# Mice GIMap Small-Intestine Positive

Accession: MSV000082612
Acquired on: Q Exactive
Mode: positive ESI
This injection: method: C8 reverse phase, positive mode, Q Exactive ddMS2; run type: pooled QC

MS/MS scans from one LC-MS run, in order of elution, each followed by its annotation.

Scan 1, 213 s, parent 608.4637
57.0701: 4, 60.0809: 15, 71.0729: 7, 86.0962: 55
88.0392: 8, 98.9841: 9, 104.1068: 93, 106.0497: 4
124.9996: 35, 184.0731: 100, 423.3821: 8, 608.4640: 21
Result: Lipid: LPC 24:0 (C32H66NO7P, [M+H]+).
Peak formulas, by exact mass: m/z 57.0701 C4H9+ | m/z 60.0809 C3H10N+ | m/z 86.0962 C5H12N+ | m/z 88.0392 C3H6NO2+ | m/z 98.9841 H4O4P+ | m/z 104.1068 C5H14NO+ | m/z 106.0497 C3H8NO3+ | m/z 124.9996 C2H6O4P+ | m/z 184.0731 C5H15NO4P+ | m/z 423.3821 C27H51O3+ (C5H16NO4P lost) | m/z 608.4640 C32H67NO7P+ (precursor)

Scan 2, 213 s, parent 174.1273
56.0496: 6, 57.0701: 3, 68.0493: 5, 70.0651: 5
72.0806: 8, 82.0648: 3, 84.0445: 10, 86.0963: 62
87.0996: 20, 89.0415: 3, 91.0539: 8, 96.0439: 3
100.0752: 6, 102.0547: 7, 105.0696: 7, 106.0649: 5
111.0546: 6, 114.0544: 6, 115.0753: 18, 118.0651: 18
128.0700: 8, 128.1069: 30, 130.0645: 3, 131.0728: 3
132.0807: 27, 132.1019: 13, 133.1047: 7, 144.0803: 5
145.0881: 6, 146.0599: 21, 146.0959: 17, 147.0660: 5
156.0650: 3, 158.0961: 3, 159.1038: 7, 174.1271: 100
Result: The ion is C12H16N+.
Peak formulas, by exact mass: m/z 56.0496 C3H6N+ (C9H10 lost) | m/z 57.0701 C4H9+ (C8H7N lost) | m/z 68.0493 C4H6N+ (C8H10 lost) | m/z 70.0651 C4H8N+ (C8H8 lost) | m/z 72.0806 C4H10N+ (C8H6 lost) | m/z 82.0648 C5H8N+ (C7H8 lost) | m/z 86.0963 C5H12N+ (C7H4 lost) | m/z 91.0539 C7H7+ (C5H9N lost) | m/z 105.0696 C8H9+ (C4H7N lost) | m/z 106.0649 C7H8N+ (C5H8 lost) | m/z 118.0651 C8H8N+ (C4H8 lost) | m/z 130.0645 C9H8N+ (C3H8 lost) | m/z 132.0807 C9H10N+ (C3H6 lost) | m/z 144.0803 C10H10N+ (C2H6 lost) | m/z 146.0959 C10H12N+ (C2H4 lost) | m/z 158.0961 C11H12N+ (CH4 lost) | m/z 159.1038 C11H13N+• | m/z 174.1271 C12H16N+ (precursor)

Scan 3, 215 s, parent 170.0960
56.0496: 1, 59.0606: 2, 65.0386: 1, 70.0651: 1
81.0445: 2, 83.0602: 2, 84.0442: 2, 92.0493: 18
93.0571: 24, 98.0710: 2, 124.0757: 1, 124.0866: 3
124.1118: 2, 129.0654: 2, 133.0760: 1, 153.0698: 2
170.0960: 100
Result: The ion is C12H12N+. Likely class: Benzene and substituted derivatives.
Peak formulas, by exact mass: m/z 56.0496 C3H6N+ (C9H6 lost) | m/z 65.0386 C5H5+ (C7H7N lost) | m/z 70.0651 C4H8N+ (C8H4 lost) | m/z 92.0493 C6H6N+ (C6H6 lost) | m/z 93.0571 C6H7N+• | m/z 153.0698 C12H9+ (NH3 lost) | m/z 170.0960 C12H12N+ (precursor)

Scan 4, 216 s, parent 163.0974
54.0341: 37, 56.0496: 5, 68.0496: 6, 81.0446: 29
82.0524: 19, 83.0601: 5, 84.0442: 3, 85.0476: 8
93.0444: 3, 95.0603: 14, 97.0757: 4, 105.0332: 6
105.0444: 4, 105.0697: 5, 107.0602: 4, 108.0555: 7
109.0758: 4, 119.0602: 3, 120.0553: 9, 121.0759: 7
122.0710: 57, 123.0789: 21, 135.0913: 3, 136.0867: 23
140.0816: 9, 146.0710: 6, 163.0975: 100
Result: The ion is C8H11N4+.
Peak formulas, by exact mass: m/z 54.0341 C3H4N+ (C5H7N3 lost) | m/z 56.0496 C3H6N+ (C5H5N3 lost) | m/z 68.0496 C4H6N+ (C4H5N3 lost) | m/z 81.0446 C4H5N2+ (C4H6N2 lost) | m/z 83.0601 C4H7N2+ (C4H4N2 lost) | m/z 93.0444 C5H5N2+ (C3H6N2 lost) | m/z 95.0603 C5H7N2+ (C3H4N2 lost) | m/z 97.0757 C5H9N2+ (C3H2N2 lost) | m/z 105.0444 C6H5N2+ (C2H6N2 lost) | m/z 107.0602 C6H7N2+ (C2H4N2 lost) | m/z 108.0555 C5H6N3+ (C3H5N lost) | m/z 109.0758 C6H9N2+ (C2H2N2 lost) | m/z 119.0602 C7H7N2+ (CH4N2 lost) | m/z 120.0553 C6H6N3+ (C2H5N lost) | m/z 121.0759 C7H9N2+ (CH2N2 lost) | m/z 122.0710 C6H8N3+ (C2H3N lost) | m/z 123.0789 C6H9N3+• | m/z 136.0867 C7H10N3+ (HCN lost) | m/z 146.0710 C8H8N3+ (NH3 lost) | m/z 163.0975 C8H11N4+ (precursor)

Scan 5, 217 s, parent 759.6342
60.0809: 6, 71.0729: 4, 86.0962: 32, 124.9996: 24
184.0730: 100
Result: sphingomyelin; SM 38:1;O2; C43H87N2O6P; [M+H]+.
Peak formulas, by exact mass: m/z 60.0809 C3H10N+ | m/z 86.0962 C5H12N+ | m/z 124.9996 C2H6O4P+ | m/z 184.0730 C5H15NO4P+

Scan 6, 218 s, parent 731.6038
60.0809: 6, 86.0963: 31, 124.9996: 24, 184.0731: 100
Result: Level 3: SM 36:1;O2 | C41H83N2O6P | [M+H]+.
Peak formulas, by exact mass: m/z 60.0809 C3H10N+ | m/z 86.0963 C5H12N+ | m/z 124.9996 C2H6O4P+ | m/z 184.0731 C5H15NO4P+

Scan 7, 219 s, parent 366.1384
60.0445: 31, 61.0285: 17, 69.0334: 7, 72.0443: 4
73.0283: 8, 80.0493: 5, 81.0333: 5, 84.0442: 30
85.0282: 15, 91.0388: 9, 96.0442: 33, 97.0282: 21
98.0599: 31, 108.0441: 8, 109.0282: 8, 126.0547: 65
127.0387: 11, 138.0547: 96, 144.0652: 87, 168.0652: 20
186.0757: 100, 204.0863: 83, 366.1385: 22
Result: The ion is C14H24NO10+.
Peak formulas, by exact mass: m/z 60.0445 C2H6NO+ | m/z 61.0285 C2H5O2+ | m/z 69.0334 C4H5O+ | m/z 72.0443 C3H6NO+ | m/z 73.0283 C3H5O2+ | m/z 80.0493 C5H6N+ | m/z 81.0333 C5H5O+ | m/z 84.0442 C4H6NO+ | m/z 85.0282 C4H5O2+ | m/z 91.0388 C3H7O3+ | m/z 96.0442 C5H6NO+ | m/z 97.0282 C5H5O2+ | m/z 98.0599 C5H8NO+ | m/z 108.0441 C6H6NO+ | m/z 109.0282 C6H5O2+ | m/z 126.0547 C6H8NO2+ | m/z 127.0387 C6H7O3+ | m/z 138.0547 C7H8NO2+ | m/z 144.0652 C6H10NO3+ | m/z 168.0652 C8H10NO3+ (C6H14O7 lost) | m/z 186.0757 C8H12NO4+ (C6H12O6 lost) | m/z 204.0863 C8H14NO5+ (C6H10O5 lost) | m/z 366.1385 C14H24NO10+ (precursor)

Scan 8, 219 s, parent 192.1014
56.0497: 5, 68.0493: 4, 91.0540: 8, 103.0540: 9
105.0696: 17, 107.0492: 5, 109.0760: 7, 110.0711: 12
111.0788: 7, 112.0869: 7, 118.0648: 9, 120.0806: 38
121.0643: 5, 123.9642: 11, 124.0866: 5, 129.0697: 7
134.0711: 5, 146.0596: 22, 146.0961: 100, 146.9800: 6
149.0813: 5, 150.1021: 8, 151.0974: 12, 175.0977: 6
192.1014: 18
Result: The ion is C11H14NO2+.
Peak formulas, by exact mass: m/z 56.0497 C3H6N+ (C8H8O2 lost) | m/z 68.0493 C4H6N+ (C7H8O2 lost) | m/z 91.0540 C7H7+ (C4H7NO2 lost) | m/z 103.0540 C8H7+ (C3H7NO2 lost) | m/z 105.0696 C8H9+ (C3H5NO2 lost) | m/z 107.0492 C7H7O+ (C4H7NO lost) | m/z 118.0648 C8H8N+ (C3H6O2 lost) | m/z 120.0806 C8H10N+ (C3H4O2 lost) | m/z 121.0643 C8H9O+ (C3H5NO lost) | m/z 129.0697 C10H9+ (CH5NO2 lost) | m/z 146.0596 C9H8NO+ (C2H6O lost) | m/z 146.0961 C10H12N+ (CH2O2 lost) | m/z 192.1014 C11H14NO2+ (precursor)

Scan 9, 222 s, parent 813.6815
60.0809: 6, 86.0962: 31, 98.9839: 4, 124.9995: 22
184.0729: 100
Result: SM 42:2;O2, C47H93N2O6P, [M+H]+; sphingomyelin by its class-specific fragments. Only the total of carbons and double bonds is known.
Peak formulas, by exact mass: m/z 60.0809 C3H10N+ | m/z 86.0962 C5H12N+ | m/z 98.9839 H4O4P+ | m/z 124.9995 C2H6O4P+ | m/z 184.0729 C5H15NO4P+

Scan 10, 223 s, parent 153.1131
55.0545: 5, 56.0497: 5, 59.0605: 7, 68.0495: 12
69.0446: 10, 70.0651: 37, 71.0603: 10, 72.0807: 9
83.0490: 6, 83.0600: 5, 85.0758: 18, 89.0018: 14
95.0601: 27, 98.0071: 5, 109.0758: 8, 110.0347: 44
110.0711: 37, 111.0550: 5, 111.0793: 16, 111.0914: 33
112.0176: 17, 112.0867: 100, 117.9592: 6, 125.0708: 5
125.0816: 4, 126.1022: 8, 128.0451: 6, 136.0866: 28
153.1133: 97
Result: The ion is C7H13N4+.
Peak formulas, by exact mass: m/z 55.0545 C4H7+ (C3H6N4 lost) | m/z 56.0497 C3H6N+ (C4H7N3 lost) | m/z 59.0605 C2H7N2+ (C5H6N2 lost) | m/z 68.0495 C4H6N+ (C3H7N3 lost) | m/z 69.0446 C3H5N2+ (C4H8N2 lost) | m/z 70.0651 C4H8N+ (C3H5N3 lost) | m/z 71.0603 C3H7N2+ (C4H6N2 lost) | m/z 72.0807 C4H10N+ (C3H3N3 lost) | m/z 83.0600 C4H7N2+ (C3H6N2 lost) | m/z 85.0758 C4H9N2+ (C3H4N2 lost) | m/z 95.0601 C5H7N2+ (C2H6N2 lost) | m/z 109.0758 C6H9N2+ (CH4N2 lost) | m/z 110.0711 C5H8N3+ (C2H5N lost) | m/z 111.0914 C6H11N2+ (CH2N2 lost) | m/z 112.0867 C5H10N3+ (C2H3N lost) | m/z 125.0816 C5H9N4+ (C2H4 lost) | m/z 126.1022 C6H12N3+ (HCN lost) | m/z 136.0866 C7H10N3+ (NH3 lost) | m/z 153.1133 C7H13N4+ (precursor)

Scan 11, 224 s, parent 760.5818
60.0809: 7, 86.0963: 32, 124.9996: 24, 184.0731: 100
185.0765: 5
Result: Lipid: PC 34:1 (C42H82NO8P, [M+H]+).
Peak formulas, by exact mass: m/z 60.0809 C3H10N+ | m/z 86.0963 C5H12N+ | m/z 124.9996 C2H6O4P+ | m/z 184.0731 C5H15NO4P+

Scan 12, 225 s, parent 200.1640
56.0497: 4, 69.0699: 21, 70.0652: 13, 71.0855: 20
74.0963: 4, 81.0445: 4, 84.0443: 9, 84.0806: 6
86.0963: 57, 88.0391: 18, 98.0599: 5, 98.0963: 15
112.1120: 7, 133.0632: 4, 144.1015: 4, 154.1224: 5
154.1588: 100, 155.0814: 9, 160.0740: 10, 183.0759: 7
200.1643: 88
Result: The ion is C11H22NO2+.
Peak formulas, by exact mass: m/z 56.0497 C3H6N+ (C8H16O2 lost) | m/z 69.0699 C5H9+ (C6H13NO2 lost) | m/z 70.0652 C4H8N+ (C7H14O2 lost) | m/z 71.0855 C5H11+ (C6H11NO2 lost) | m/z 74.0963 C4H12N+ (C7H10O2 lost) | m/z 84.0443 C4H6NO+ (C7H16O lost) | m/z 84.0806 C5H10N+ (C6H12O2 lost) | m/z 86.0963 C5H12N+ (C6H10O2 lost) | m/z 88.0391 C3H6NO2+ (C8H16 lost) | m/z 98.0599 C5H8NO+ (C6H14O lost) | m/z 98.0963 C6H12N+ (C5H10O2 lost) | m/z 112.1120 C7H14N+ (C4H8O2 lost) | m/z 144.1015 C7H14NO2+ (C4H8 lost) | m/z 154.1224 C9H16NO+ (C2H6O lost) | m/z 154.1588 C10H20N+ (CH2O2 lost) | m/z 200.1643 C11H22NO2+ (precursor)

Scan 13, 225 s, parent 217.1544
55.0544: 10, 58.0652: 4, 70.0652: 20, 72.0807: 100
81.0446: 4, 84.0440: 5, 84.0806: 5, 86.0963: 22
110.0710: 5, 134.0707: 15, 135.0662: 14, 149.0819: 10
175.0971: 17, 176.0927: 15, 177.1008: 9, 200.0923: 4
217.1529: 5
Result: The ion is C10H21N2O3+.
Peak formulas, by exact mass: m/z 55.0544 C4H7+ (C6H14N2O3 lost) | m/z 58.0652 C3H8N+ (C7H13NO3 lost) | m/z 70.0652 C4H8N+ (C6H13NO3 lost) | m/z 72.0807 C4H10N+ (C6H11NO3 lost) | m/z 81.0446 C4H5N2+ (C6H16O3 lost) | m/z 84.0440 C4H6NO+ (C6H15NO2 lost) | m/z 84.0806 C5H10N+ (C5H11NO3 lost) | m/z 86.0963 C5H12N+ (C5H9NO3 lost) | m/z 217.1529 C10H21N2O3+ (precursor)
Candidates for C10H20N2O3 [M+H]+, with the chance of each: Valylvaline, CC(C)C(N)C(=O)NC(C(=O)O)C(C)C: 0.16 | something else: 0.84

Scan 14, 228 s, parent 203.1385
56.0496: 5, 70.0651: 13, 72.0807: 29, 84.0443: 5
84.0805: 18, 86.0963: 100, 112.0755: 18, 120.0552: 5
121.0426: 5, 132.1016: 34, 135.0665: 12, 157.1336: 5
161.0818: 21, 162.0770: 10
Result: Likely formula C9H18N2O3 ([M+H]+, ion C9H19N2O3+).
Peak formulas, by exact mass: m/z 56.0496 C3H6N+ (C6H13NO3 lost) | m/z 70.0651 C4H8N+ (C5H11NO3 lost) | m/z 72.0807 C4H10N+ (C5H9NO3 lost) | m/z 84.0443 C4H6NO+ (C5H13NO2 lost) | m/z 84.0805 C5H10N+ (C4H9NO3 lost) | m/z 86.0963 C5H12N+ (C4H7NO3 lost) | m/z 112.0755 C6H10NO+ (C3H9NO2 lost) | m/z 132.1016 C6H14NO2+ (C3H5NO lost) | m/z 157.1336 C8H17N2O+ (CH2O2 lost)

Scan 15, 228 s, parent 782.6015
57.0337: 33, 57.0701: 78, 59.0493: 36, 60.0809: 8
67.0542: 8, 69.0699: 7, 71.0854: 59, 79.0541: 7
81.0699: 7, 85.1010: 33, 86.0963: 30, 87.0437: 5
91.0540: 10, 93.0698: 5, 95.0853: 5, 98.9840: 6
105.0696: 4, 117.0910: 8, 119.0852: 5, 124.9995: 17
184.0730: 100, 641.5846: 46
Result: Level 4: C45H85NO7P+.
Peak formulas, by exact mass: m/z 57.0337 C3H5O+ | m/z 57.0701 C4H9+ | m/z 59.0493 C3H7O+ | m/z 60.0809 C3H10N+ | m/z 67.0542 C5H7+ | m/z 69.0699 C5H9+ | m/z 71.0854 C5H11+ | m/z 79.0541 C6H7+ | m/z 81.0699 C6H9+ | m/z 85.1010 C6H13+ | m/z 86.0963 C5H12N+ | m/z 87.0437 C4H7O2+ | m/z 91.0540 C7H7+ | m/z 93.0698 C7H9+ | m/z 95.0853 C7H11+ | m/z 98.9840 H4O4P+ | m/z 105.0696 C8H9+ | m/z 117.0910 C6H13O2+ | m/z 119.0852 C9H11+ | m/z 124.9995 C2H6O4P+ | m/z 184.0730 C5H15NO4P+ | m/z 641.5846 C43H77O3+ (C2H8NO4P lost)

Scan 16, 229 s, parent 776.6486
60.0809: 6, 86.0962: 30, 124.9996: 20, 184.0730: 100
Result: [M+H]+ of PC O-36:0, C44H90NO7P (rule-based lipid annotation).
Peak formulas, by exact mass: m/z 60.0809 C3H10N+ | m/z 86.0962 C5H12N+ | m/z 124.9996 C2H6O4P+ | m/z 184.0730 C5H15NO4P+

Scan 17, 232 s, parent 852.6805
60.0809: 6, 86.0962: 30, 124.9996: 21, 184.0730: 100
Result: Level 3: PC O-42:4 | C50H94NO7P | [M+H]+.
Peak formulas, by exact mass: m/z 60.0809 C3H10N+ | m/z 86.0962 C5H12N+ | m/z 124.9996 C2H6O4P+ | m/z 184.0730 C5H15NO4P+

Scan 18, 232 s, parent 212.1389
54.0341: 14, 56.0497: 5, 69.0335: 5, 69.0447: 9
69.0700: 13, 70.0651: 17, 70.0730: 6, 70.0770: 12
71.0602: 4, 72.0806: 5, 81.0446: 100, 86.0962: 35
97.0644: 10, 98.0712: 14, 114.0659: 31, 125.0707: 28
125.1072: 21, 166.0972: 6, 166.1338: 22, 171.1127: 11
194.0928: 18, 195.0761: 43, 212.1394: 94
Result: Likely formula C10H17N3O2 ([M+H]+, ion C10H18N3O2+).
Peak formulas, by exact mass: m/z 54.0341 C3H4N+ (C7H14N2O2 lost) | m/z 56.0497 C3H6N+ (C7H12N2O2 lost) | m/z 69.0335 C4H5O+ (C6H13N3O lost) | m/z 69.0447 C3H5N2+ (C7H13NO2 lost) | m/z 69.0700 C5H9+ (C5H9N3O2 lost) | m/z 70.0651 C4H8N+ (C6H10N2O2 lost) | m/z 71.0602 C3H7N2+ (C7H11NO2 lost) | m/z 72.0806 C4H10N+ (C6H8N2O2 lost) | m/z 81.0446 C4H5N2+ (C6H13NO2 lost) | m/z 86.0962 C5H12N+ (C5H6N2O2 lost) | m/z 97.0644 C6H9O+ (C4H9N3O lost) | m/z 98.0712 C4H8N3+ (C6H10O2 lost) | m/z 114.0659 C4H8N3O+ (C6H10O lost) | m/z 125.0707 C6H9N2O+ (C4H9NO lost) | m/z 125.1072 C7H13N2+ (C3H5NO2 lost) | m/z 166.0972 C8H12N3O+ (C2H6O lost) | m/z 166.1338 C9H16N3+ (CH2O2 lost) | m/z 171.1127 C8H15N2O2+ (C2H3N lost) | m/z 212.1394 C10H18N3O2+ (precursor)
